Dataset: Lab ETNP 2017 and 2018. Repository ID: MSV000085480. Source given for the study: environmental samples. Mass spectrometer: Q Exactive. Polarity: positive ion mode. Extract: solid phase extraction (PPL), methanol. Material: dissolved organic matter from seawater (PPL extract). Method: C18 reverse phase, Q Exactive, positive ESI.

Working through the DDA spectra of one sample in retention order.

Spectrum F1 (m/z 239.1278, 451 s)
+++ [50-100%]: 105.0335 [C7H5O+ (loss of C6H14O3)],163.0754 [C10H11O2+ (loss of C3H8O2)]
+ [0-10%]: 89.0598,91.0541,95.0492,117.0909,123.0439,123.0804,221.1525,239.1253 [precursor]
Result: Likely formula C13H18O4 ([M+H]+, ion C13H19O4+). Class: Benzene and substituted derivatives.

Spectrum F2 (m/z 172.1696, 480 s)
+++ [50-100%]: 172.1696 [precursor]
++ [10-50%]: 130.1227 [C7H16NO+ (loss of C3H6)],148.9770
+ [0-10%]: 85.1012 [C6H13+ (loss of C4H9NO)],88.0758 [C4H10NO+ (loss of C6H12)],102.0913 [C5H12NO+ (loss of C5H10)],107.9504,116.1072 [C6H14NO+ (loss of C4H8)],125.9610,130.9662
Result: Likely formula C10H21NO ([M+H]+, ion C10H22NO+).
Chance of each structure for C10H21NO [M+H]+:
- N-propylheptanamide, CCCCCCC(=O)NCCC 0.44
- something else 0.56

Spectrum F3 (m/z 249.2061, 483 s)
+++ [50-100%]: 115.1117 [C7H15O+ (loss of C6H14O3)],117.0910 [C6H13O2+ (loss of C7H16O2)],173.1536 [C10H21O2+ (loss of C3H8O2)]
++ [10-50%]: 97.1012 [C7H13+ (loss of C6H16O4)]
+ [0-10%]: 84.9599,100.0759,101.0964,125.9861,135.1019,143.9970
Result: Likely formula C13H28O4 ([M+H]+, ion C13H29O4+). Class: Organooxygen compounds.
Chance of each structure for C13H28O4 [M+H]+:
- Tri(propylene glycol) butyl ether, CCCCOCC(C)OCC(C)OCC(C)O 0.30
- 2-[2-(2-butoxypropoxy)propoxy]propan-1-ol, CCCCOC(C)COC(C)COC(C)CO 0.08
- 1-[1-(2-butoxypropoxy)propan-2-yloxy]propan-2-ol, CCCCOC(C)COCC(C)OCC(C)O 0.04
- something else 0.58
